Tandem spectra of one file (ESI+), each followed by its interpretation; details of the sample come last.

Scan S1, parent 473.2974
[358.1948,26] [C16H28N3O6+];[244.1345,17];[243.1323,71] [C11H19N2O4+];[231.1672,28];[229.1546,85] [C14H19N3+•]
[229.1164,41] [C10H17N2O4+];[227.1023,19] [C10H15N2O4+];[215.1377,100] [C10H19N2O3+];[214.1554,16];[211.1432,21] [C11H19N2O2+]
[201.1213,54] [C9H17N2O3+];[199.1058,31] [C9H15N2O3+];[197.1283,29] [C10H17N2O2+];[196.1423,12] [C10H18N3O+];[183.1461,41]
[173.1265,16] [C8H17N2O2+];[136.0741,35] [C8H10NO+];[132.0998,12];[120.0794,16];[110.0700,18] [C5H8N3+]
[102.0544,14] [C4H8NO2+];[86.0975,83]
C22H41N4O7+; most likely C22H40N4O7 as [M+H]+. No structure assigned. Confidence 0.93. Retention time: 3.4 min.

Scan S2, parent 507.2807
[334.1759,8];[263.1371,8] [C14H19N2O3+];[261.1577,12] [C15H21N2O2+];[245.1277,8] [C14H17N2O2+];[243.1335,18] [C11H19N2O4+]
[234.1642,9];[233.1637,62] [C14H21N2O+];[229.1527,12] [C11H21N2O3+];[229.1181,35] [C10H17N2O4+];[217.1322,16] [C13H17N2O+]
[215.1379,34] [C10H19N2O3+];[183.1102,22];[173.0934,19] [C10H11N3+•];[143.1160,14] [C7H15N2O+];[136.0742,9] [C8H10NO+]
[121.0817,8];[120.0798,100];[118.0853,7] [C5H12NO2+];[110.0722,8];[104.0521,12]
[86.0964,19] [C5H12N+];[70.0667,9]
C25H39N4O7+; most likely C25H38N4O7 as [M+H]+. No structure assigned. Class: Polypeptides. Confidence 0.97. Retention time: 3.5 min.
Candidates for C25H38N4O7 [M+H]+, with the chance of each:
- CC(C)CC(NC(=O)C(N)Cc1ccccc1)C(=O)NC(CCC(=O)O)C(=O)NC(C(=O)O)C(C)C (in silico): 0.07
- CCC(C)C(NC(=O)C(N)Cc1ccccc1)C(=O)NC(CCC(=O)O)C(=O)NC(C(=O)O)C(C)C (in silico): 0.04
- none of these: 0.89

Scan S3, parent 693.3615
[693.3601,32] [precursor];[416.2366,14];[415.2332,60];[388.2412,9];[387.2372,45]
[378.2020,6];[317.1687,21];[316.1643,100] [C17H22N3O3+];[280.1343,10];[279.1318,63]
[269.1692,6];[268.1653,29];[263.1010,8];[246.1311,7];[245.1271,50] [C14H17N2O2+]
[217.1312,19] [C13H17N2O+];[214.1186,6];[169.0957,27] [C8H13N2O2+];[143.1161,6] [C7H15N2O+];[136.0733,7]
[120.0796,9];[86.0958,6] [C5H12N+]
C36H49N6O8+; most likely C36H48N6O8 as [M+H]+. No structure assigned. Confidence 0.95. Retention time: 3.6 min.
Candidates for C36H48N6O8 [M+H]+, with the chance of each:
- CC(NC(=O)C1CCCN1C(=O)C(N)Cc1ccccc1)C(=O)NC(C(=O)N1CCCC1C(=O)NC(Cc1ccc(O)cc1)C(=O)O)C(C)C (in silico): 0.19
- none of these: 0.81

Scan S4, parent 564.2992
[451.2010,26] [C20H29N5O7+•];[390.2052,7] [C25H28NO3+];[334.1405,6];[302.1482,15] [C16H20N3O3+];[297.1269,11]
[288.1917,18];[278.1193,14];[277.1169,71] [C14H17N2O4+];[250.1259,17];[249.1223,78] [C13H17N2O3+]
[215.1381,19] [C10H19N2O3+];[211.1437,6] [C11H19N2O2+];[183.1468,6];[177.1006,6] [C10H13N2O+];[175.1074,31] [C7H15N2O3+]
[171.1121,19] [C8H15N2O2+];[155.0802,34] [C7H11N2O2+];[136.0750,6] [C8H10NO+];[129.1034,9];[121.0826,11]
[120.0798,100];[86.0964,19] [C5H12N+]
C27H42N5O8+; most likely C27H41N5O8 as [M+H]+. No structure assigned. Confidence 0.94. Retention time: 3.6 min.
Candidates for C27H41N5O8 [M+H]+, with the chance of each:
- CC(C)CC(NC(=O)C(CCC(=O)O)NC(=O)C(N)Cc1ccccc1)C(=O)NCC(=O)NC(C(=O)O)C(C)C (in silico): 0.12
- none of these: 0.88

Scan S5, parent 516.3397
[498.3288,5];[385.2453,11] [C23H33N2O3+];[367.2343,6];[346.2334,7];[328.2248,15] [C21H30NO2+]
[284.1974,18];[243.1331,10] [C11H19N2O4+];[234.1498,6];[233.1483,52] [C10H21N2O4+];[215.1381,43] [C10H19N2O3+]
[188.1450,6];[187.1431,41] [C9H19N2O2+];[172.1151,8];[171.1118,52] [C8H15N2O2+];[169.1318,6] [C9H17N2O+]
[152.1063,6] [C9H14NO+];[144.1200,10];[143.1169,100] [C7H15N2O+];[142.1227,6] [C8H16NO+];[132.1017,11] [C6H14NO2+]
[120.0784,6];[86.0964,48] [C5H12N+]
C24H46N5O7+; most likely C24H45N5O7 as [M+H]+. No structure assigned. Confidence 0.97. Retention time: 3.8 min.

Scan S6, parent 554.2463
[554.2456,100] [precursor];[552.2313,4];[540.2382,2];[538.2325,2];[537.2372,6]
[536.2368,29] [C28H29F3N7O+ (loss of H2O)];[518.2209,5] [C28H28F2N6O2+•];[277.1191,4];[249.1236,5] [C11H14FN6+];[229.1547,5] [C9H18FN6+]
[227.1748,2] [C12H23N2O2+];[215.1394,2] [C8H16FN6+];[213.1574,3] [C11H21N2O2+];[211.1454,3] [C6H17F2N6+];[199.1795,2] [C11H23N2O+]
[185.1631,2] [C10H21N2O+];[183.1483,3] [C10H19N2O+];[159.0904,2] [C10H11N2+];[136.0761,2] [C5H11FNO2+];[120.0801,7]
[86.0964,5] [C5H12N+];[70.0642,2] [C4H8N+]
Ion C28H31F3N7O2+; neutral C28H30F3N7O2, RDBE 16; structure open. Retention time: 4.0 min.

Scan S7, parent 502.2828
[449.2540,22];[448.2519,83];[324.2410,25];[323.2360,100] [C23H31O+];[305.2260,18]
[282.2296,21];[281.2245,80];[279.2111,23] [C18H31S+];[215.1389,14];[213.1624,16] [C16H21+]
[213.1240,12];[199.1485,11];[187.1465,10] [C14H19+];[185.1297,9];[173.1304,8] [C13H17+]
[171.1173,14];[159.1163,9] [C12H15+];[159.0929,9];[143.0839,8];[126.0205,18] [C2H8NO3S+]
[120.0797,9];[107.0852,8]
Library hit: CC(CC(=O)NCCS(=O)(=O)O)C1CCC2C3C(O)CC4CC(O)CCC4(C)C3CC(O)C12C; C25H43NO7S; [M+H]+. Retention time: 4.1 min.

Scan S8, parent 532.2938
[496.2753,9];[479.2670,34];[478.2611,100] [C26H40NO5S+ (loss of 3 H2O)];[461.2465,8];[460.2507,40] [C26H38NO4S+ (loss of H8O4)]
[411.2480,16];[353.2489,11] [C21H37O2S+];[335.2374,34] [C21H35OS+];[307.2412,16] [C23H31+];[255.2105,10] [C19H27+]
[253.1952,32];[227.1782,8] [C17H23+];[225.1304,8] [C13H21OS+];[224.0563,10];[213.1633,12] [C16H21+]
[199.1470,14] [C15H19+];[197.1306,9] [C15H17+];[173.1322,11] [C13H17+];[159.1152,8] [C12H15+];[148.0026,20]
[147.1133,10];[126.0206,40] [C2H8NO3S+]
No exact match. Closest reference: a known compound, CC(CCC(O)C(C)C(=O)NCCS(=O)(=O)O)C1CCC2C3C(O)CC4CC(O)CCC4(C)C3CC(O)C12C ([M+H]+ 574.3408), shifted by -42.0470 (-C3H6). Formula C26H45NO8S, [M+H]+. Treat the relationship as a lead only. Retention time: 4.1 min.

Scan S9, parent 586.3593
[586.3619,18] [precursor];[558.0193,8];[473.2762,9] [C30H37N2O3+];[376.2188,12] [C20H30N3O4+];[359.2197,3]
[358.2126,15] [C22H30O4+•];[343.1636,10] [C19H23N2O4+];[342.2045,3];[340.1991,3];[284.1968,3]
[245.1284,12];[230.1580,17];[229.1543,100] [C11H21N2O3+];[217.1339,13];[212.1459,4]
[211.1434,41] [C11H19N2O2+];[183.1477,27] [C10H19N2O+];[159.1108,4];[136.0742,4] [C8H10NO+];[120.0793,16]
[86.0970,9];[70.0662,8]
C31H48N5O6+; most likely C31H47N5O6 as [M+H]+. No structure assigned. Confidence 0.97. Retention time: 4.2 min.

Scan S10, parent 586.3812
[558.0181,4];[456.2876,4];[455.2802,6];[358.2129,3];[343.2033,10]
[342.2014,47];[314.2051,3];[297.1828,3];[246.1905,3];[245.1843,16] [C12H25N2O3+]
[245.1257,9];[233.1628,3];[230.1222,10];[229.1171,94] [C10H17N2O4+];[227.1747,11] [C12H23N2O2+]
[217.1317,5] [C13H17N2O+];[215.1395,4];[202.1246,11];[201.1222,100] [C9H17N2O3+];[199.1784,14] [C11H23N2O+]
[120.0801,7];[86.0966,28] [C5H12N+]
C28H52N5O8+; most likely C28H51N5O8 as [M+H]+. No structure assigned. Confidence 0.97. Retention time: 4.2 min.

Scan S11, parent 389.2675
[371.2564,50] [C24H35O3+ (loss of H2O)];[369.2422,14];[354.2487,30];[353.2470,100] [C24H33O2+ (loss of 2 H2O)];[341.2462,18] [C23H33O2+ (loss of CH4O2)]
[335.2368,25];[311.2005,18];[252.1877,12];[225.1641,21];[211.1455,24] [C16H19+]
[197.1313,30] [C15H17+];[185.1330,12];[183.1150,20] [C14H15+];[171.1144,16];[169.1017,14]
[159.1165,31] [C12H15+];[157.1004,37] [C12H13+];[147.1151,26] [C11H15+];[145.0995,30] [C11H13+];[133.1011,14] [C10H13+]
[131.0848,15] [C10H11+];[107.0859,12]
Ion formula C24H37O4+; adduct and structure open. Confidence 1.00. Retention time: 4.2 min.

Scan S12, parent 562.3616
[560.3049,7];[431.2656,9] [C28H35N2O2+];[403.2713,9] [C27H35N2O+];[319.1865,9];[318.1812,44] [C19H26O4+•]
[273.1596,9];[261.1563,9];[245.1856,20] [C12H25N2O3+];[233.1642,26] [C14H21N2O+];[172.1124,8]
[171.1117,25] [C8H15N2O2+];[160.0034,7];[154.9313,5];[143.1167,34] [C7H15N2O+];[129.1020,6] [C6H13N2O+]
[121.0819,12];[120.0802,100];[86.0974,12]
C29H48N5O6+; most likely C29H47N5O6 as [M+H]+. No structure assigned. Confidence 0.98. Retention time: 4.3 min.

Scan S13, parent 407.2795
[372.2622,25];[371.2569,100] [C24H35O3+ (loss of 2 H2O)];[353.2484,7];[289.1786,8] [C18H25O3+];[261.1476,12] [C16H21O3+]
[254.2001,15] [C19H26+•];[239.1766,11];[227.1795,10];[215.1793,6];[213.1634,17] [C16H21+]
[199.1478,12] [C15H19+];[197.1317,7] [C15H17+];[185.1332,8];[171.1146,8];[159.1172,16]
[157.1017,6];[155.0692,7];[147.1161,9] [C11H15+];[145.0995,15] [C11H13+];[133.1008,5] [C10H13+]
[119.0849,5] [C9H11+];[107.0845,7] [C8H11+]
Level 3: related to the [M+H-H2O]+ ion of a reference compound, CC(CC(=O)O)C1CCC2C3C(O)CC4CC(O)CCC4(C)C3CC(O)C12C, with +CH2O (+30.0106 Da). Ion formula C24H39O5+. Treat the relationship as a lead only. Retention time: 4.6 min.

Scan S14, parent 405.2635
[387.2537,14];[370.2466,14];[369.2420,59] [C24H33O3+ (loss of 2 H2O)];[352.2343,22];[351.2314,100] [C24H31O2+ (loss of 3 H2O)]
[333.2203,26] [C24H29O+ (loss of H8O4)];[324.2397,11];[323.2360,50] [C23H31O+ (loss of CH6O4)];[309.1833,10] [C21H25O2+ (loss of C3H12O3)];[306.2296,13]
[305.2262,52];[243.1367,19] [C16H19O2+];[223.1476,14];[211.1466,19] [C16H19+];[209.1309,15] [C16H17+]
[197.1306,20] [C15H17+];[195.1154,19] [C15H15+];[185.1308,13] [C14H17+];[183.1164,9] [C14H15+];[159.1153,17] [C12H15+]
[147.1153,12] [C11H15+];[145.0995,12] [C11H13+]
[M+H]+ of 3a-7,12-diketo-cholanic-acid (C24H36O5); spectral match. CC(CCC(=O)O)C1CCC2C3C(=O)CC4CC(O)CCC4(C)C3CC(=O)C12C. Retention time: 4.6 min.

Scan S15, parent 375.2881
[356.2652,31];[355.2628,100];[337.2518,16];[254.2027,13];[213.1622,20] [C16H21+]
[199.1461,22] [C15H19+];[195.1368,16] [C12H19O2+];[185.1313,18] [C14H17+];[177.1265,18] [C12H17O+];[173.1311,23] [C13H17+]
[161.1312,39] [C12H17+];[159.1152,71] [C12H15+];[149.1309,18] [C11H17+];[147.1151,42] [C11H15+];[145.0995,28] [C11H13+]
[135.1158,31] [C10H15+];[133.1002,35] [C10H13+];[131.0842,18] [C10H11+];[121.1003,17] [C9H13+];[119.0844,20] [C9H11+]
[107.0851,21] [C8H11+];[105.0691,18] [C8H9+]
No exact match. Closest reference: 1beta,3alpha,7alpha-Trihydroxy-5beta-cholan-24-oic Acid, CC(CCC(=O)O)C1CCC2C3C(O)CC4CC(O)CC(O)C4(C)C3CCC12C ([M+H-2H2O]+ 373.2737), shifted by +2.0157 (+H2). That gives C24H39O3+. Likely change: two more hydrogens (a reduced form). Retention time: 4.8 min.

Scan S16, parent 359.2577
[342.2502,19];[341.2469,100] [C23H33O2+ (loss of H2O)];[323.2348,10] [C23H31O+ (loss of 2 H2O)];[281.2257,25] [C21H29+ (loss of C2H6O3)];[259.1686,10] [C17H23O2+]
[254.2020,17] [C19H26+•];[239.1798,17];[231.1377,18] [C15H19O2+];[227.1786,14] [C17H23+];[213.1623,24] [C16H21+]
[213.1260,12] [C15H17O+];[199.1469,23] [C15H19+];[185.1315,17] [C14H17+];[173.1305,14] [C13H17+];[171.1149,29] [C13H15+]
[161.1308,10] [C12H17+];[159.1159,19] [C12H15+];[157.1001,12] [C12H13+];[147.1165,12] [C11H15+];[145.0999,17] [C11H13+]
[133.0996,10] [C10H13+];[119.0842,10] [C9H11+]
Ion formula C23H35O3+; adduct and structure open. Class: Steroids and steroid derivatives. Confidence 1.00. Retention time: 4.9 min.

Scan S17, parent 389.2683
[371.2581,30];[354.2503,22];[353.2472,100] [C24H33O2+ (loss of 2 H2O)];[336.2393,18];[335.2365,80] [C24H31O+ (loss of 3 H2O)]
[317.2256,28] [C24H29+ (loss of H8O4)];[271.1682,16] [C18H23O2+];[245.1524,25] [C16H21O2+];[243.1369,17] [C16H19O2+];[227.1421,24] [C16H19O+]
[225.1626,17] [C17H21+];[211.1470,17] [C16H19+];[209.1313,18] [C16H17+];[199.1466,17] [C15H19+];[197.1314,21] [C15H17+]
[183.1154,16] [C14H15+];[175.1105,18] [C12H15O+];[159.1156,16] [C12H15+];[157.0999,20] [C12H13+];[145.0999,21] [C11H13+]
[143.0842,17] [C11H11+];[133.0999,21] [C10H13+]
Ion formula C24H37O4+; adduct and structure open. Class: Steroids and steroid derivatives. Confidence 1.00. Retention time: 4.9 min.

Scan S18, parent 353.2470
[353.2469,58] [precursor];[335.2371,41];[317.2252,45] [C24H29+ (loss of 2 H2O)];[297.1844,80] [C20H25O2+ (loss of C4H8)];[285.1838,41] [C19H25O2+ (loss of C5H8)]
[271.1687,68] [C18H23O2+ (loss of C6H10)];[253.1574,63] [C18H21O+];[245.1521,89] [C16H21O2+];[235.1465,99] [C18H19+];[227.1413,60] [C16H19O+]
[225.1622,73] [C17H21+];[209.1316,68] [C16H17+];[199.1472,44] [C15H19+];[196.1231,40] [C15H16+•];[185.1311,66] [C14H17+]
[183.1157,70] [C14H15+];[171.1152,40] [C13H15+];[170.1069,37] [C13H14+•];[169.1001,54] [C13H13+];[157.0999,73] [C12H13+]
[145.1000,99] [C11H13+];[143.0842,100] [C11H11+]
Ion formula C24H33O2+; adduct and structure open. Possibly formed in the source. Confidence 1.00. Retention time: 4.9 min.

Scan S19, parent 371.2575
[371.2582,38] [precursor];[354.2499,22];[353.2468,100] [C24H33O2+ (loss of H2O)];[335.2368,73];[317.2255,24] [C24H29+ (loss of 3 H2O)]
[311.1995,17] [C21H27O2+ (loss of C3H8O)];[227.1419,26] [C16H19O+];[225.1631,17] [C17H21+];[211.1471,31] [C16H19+];[209.1320,19] [C16H17+]
[199.1465,20] [C15H19+];[197.1312,42] [C15H17+];[185.1312,16] [C14H17+];[183.1157,19] [C14H15+];[171.1151,16] [C13H15+]
[169.1000,18] [C13H13+];[159.1157,26] [C12H15+];[157.0998,31] [C12H13+];[145.0999,26] [C11H13+];[143.0842,20] [C11H11+]
[133.1001,28] [C10H13+];[131.0836,16]
Ion formula C24H35O3+; adduct and structure open. Possibly formed in the source. Confidence 1.00. Retention time: 4.9 min.

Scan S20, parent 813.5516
[408.2817,9];[407.2789,39];[391.2827,9] [C24H39O4+];[390.2716,17];[389.2682,66] [C24H37O4+]
[374.2755,4];[373.2731,23] [C24H37O3+];[372.2609,12];[371.2579,52];[356.2657,5]
[355.2618,26] [C24H35O2+];[354.2505,25];[353.2469,100] [C24H33O2+];[337.2522,4];[336.2406,3]
[335.2360,12] [C24H31O+];[325.2527,4];[308.2444,2];[307.2411,9] [C23H31+];[271.1671,4]
[245.1523,3];[243.1363,6] [C16H19O2+]
Ion formula C48H77O10+; adduct and structure open. Confidence 1.00. Retention time: 4.9 min.

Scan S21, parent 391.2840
[356.2694,18] [C24H36O2+•];[355.2621,100] [C24H35O2+ (loss of 2 H2O)];[337.2528,59];[319.2429,17];[241.1603,12]
[227.1790,13] [C17H23+];[225.1609,15];[213.1642,19];[199.1476,25] [C15H19+];[187.1467,12] [C14H19+]
[177.1269,14] [C12H17O+];[173.1292,14];[159.1172,35];[157.0988,17];[149.1318,15] [C11H17+]
[147.1160,19] [C11H15+];[145.1005,26] [C11H13+];[135.1163,15] [C10H15+];[133.1002,23] [C10H13+];[131.0850,14] [C10H11+]
[119.0847,14] [C9H11+];[95.0851,14] [C7H11+]
cholic acid, CC(CCC(=O)O)C1CCC2C3C(O)CC4CC(O)CCC4(C)C3CC(O)C12C or a close isomer (C24H40O5, [M+H-H2O]+). Confidence 0.93. Retention time: 5.6 min.
Candidates, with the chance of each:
- 3alpha,12alpha-Dihydroxy-5beta-chol-8-en-24-oic Acid, CC(CCC(=O)O)C1CCC2C3=C(CC(O)C21C)C1(C)CCC(O)CC1CC3 as [M+H]+: 0.16
- cholic acid, CC(CCC(=O)O)C1CCC2C3C(O)CC4CC(O)CCC4(C)C3CC(O)C12C as [M+H-H2O]+: 0.10
- avicholic acid, CC(CCC(=O)O)C1C(O)CC2C3C(O)CC4CC(O)CCC4(C)C3CCC21C as [M+H-H2O]+: 0.03
- none of these: 0.71

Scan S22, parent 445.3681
[166.0931,12];[165.0900,100] [C10H13O2+];[149.0969,12];[137.0946,4];[109.1005,4]
C29H49O3+; most likely C29H48O3 as [M+H]+. No structure assigned. Confidence 0.92. Retention time: 6.6 min.
Candidates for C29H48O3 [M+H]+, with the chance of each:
- Cc1c(C)c2c(c(C)c1O)CCC(C)(CCCC(C)CCCC(C)CCCC(C)C=O)O2 (in silico): 0.09
- Cc1c(C)c2c(c(C)c1O)CCC(C)(CCCC(C)CCCC(C)CCCC1(C)CO1)O2 (in silico): 0.04
- Cc1c(C)c2c(c(C)c1O)CC(=O)C(C)(CCCC(C)CCCC(C)CCCC(C)C)O2: 0.03
- none of these: 0.84

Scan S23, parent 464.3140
[464.3150,14] [precursor];[446.2993,7] [C23H45NO5P+ (loss of H2O)];[390.2818,4];[337.2056,5];[311.3073,4]
[310.3079,25] [C20H40NO+];[293.3047,21];[292.2987,100] [C20H38N+];[166.0422,2];[155.0097,5] [C3H8O5P+]
[149.0954,4];[98.9841,4] [H4O4P+]
C23H47NO6P+; most likely C23H46NO6P as [M+H]+. No structure assigned. Confidence 0.99. Retention time: 6.8 min.
Candidates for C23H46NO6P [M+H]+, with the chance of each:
- CCCCCC=CCC=CCCCCCCCCNCCOP(=O)(O)OCC(O)CO (in silico): 0.14
- none of these: 0.86

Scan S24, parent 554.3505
[429.3400,7];[404.2815,6] [C21H42NO4S+];[396.2992,5];[236.0668,3];[210.2189,4]
[205.1257,5];[192.1084,4];[191.1040,18];[189.1274,4];[175.1098,6] [C12H15O+]
[152.0768,6];[151.0745,100] [C9H11O2+];[126.0216,24] [C2H8NO3S+]
C30H52NO6S+; most likely C30H51NO6S as [M+H]+. No structure assigned. Confidence 0.99. Retention time: 6.9 min.
Candidates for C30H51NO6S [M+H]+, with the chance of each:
- Cc1c(O)cc2c(c1C)OC(C)(CCCC(C)CCCC(C)CCCC(C)C(=O)NCCS(=O)(=O)O)CC2 (in silico): 0.21
- none of these: 0.79

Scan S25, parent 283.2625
[247.2398,19] [C18H31+ (loss of 2 H2O)];[177.1622,19];[163.1459,33];[153.1269,31] [C10H17O+];[149.1314,70] [C11H17+]
[139.1101,46] [C9H15O+];[135.1160,100] [C10H15+];[125.0949,28] [C8H13O+];[123.1152,19] [C9H15+];[121.0997,89] [C9H13+]
[111.1163,24] [C8H15+];[111.0789,30] [C7H11O+];[109.1002,60] [C8H13+];[107.0847,84] [C8H11+];[97.1015,43] [C7H13+]
[97.0646,47] [C6H9O+];[95.0852,70] [C7H11+];[93.0696,80] [C7H9+];[83.0856,50] [C6H11+];[81.0704,52]
[79.0543,27] [C6H7+];[69.0701,29] [C5H9+]
Ion formula C18H35O2+; adduct and structure open. Confidence 1.00. Retention time: 7.2 min.

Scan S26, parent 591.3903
[555.3682,4];[481.3569,5];[480.3623,13];[416.3535,2];[415.3540,4]
[357.2326,2];[327.1033,2];[309.0969,2];[293.0971,2];[291.0837,5] [C15H15O6+]
[247.0946,4];[218.0912,3];[217.0834,7] [C13H13O3+];[216.0791,2];[205.1216,7] [C13H17O2+]
[192.1062,3];[191.1051,22] [C12H15O2+];[177.0919,6];[175.0741,17] [C11H11O2+];[152.0792,13]
[151.0740,100] [C9H11O2+];[141.0171,4] [C6H5O4+]
Ion formula C34H55O8+; adduct and structure open. Confidence 0.95. Retention time: 7.2 min.

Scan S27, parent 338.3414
[338.3420,100] [precursor];[321.3147,51] [C22H41O+ (loss of NH3)];[303.3048,40];[163.1468,30] [C12H19+];[149.1308,67] [C11H17+]
[142.1221,39] [C8H16NO+];[139.1105,42] [C9H15O+];[135.1157,99] [C10H15+];[128.1064,34] [C7H14NO+];[125.0950,41] [C8H13O+]
[121.0999,60] [C9H13+];[114.0902,50] [C6H12NO+];[111.1163,42] [C8H15+];[111.0801,46] [C7H11O+];[109.1006,44] [C8H13+]
[107.0852,54] [C8H11+];[100.0755,46] [C5H10NO+];[97.1009,90] [C7H13+];[97.0643,33] [C6H9O+];[95.0853,48] [C7H11+]
[93.0694,37] [C7H9+];[83.0858,67] [C6H11+]
Lipid FA 22:1 amide (C22H43NO, [M+H]+), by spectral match. Retention time: 9.2 min.

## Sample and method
Sample origin: Mus musculus
Acquired on: impact
Study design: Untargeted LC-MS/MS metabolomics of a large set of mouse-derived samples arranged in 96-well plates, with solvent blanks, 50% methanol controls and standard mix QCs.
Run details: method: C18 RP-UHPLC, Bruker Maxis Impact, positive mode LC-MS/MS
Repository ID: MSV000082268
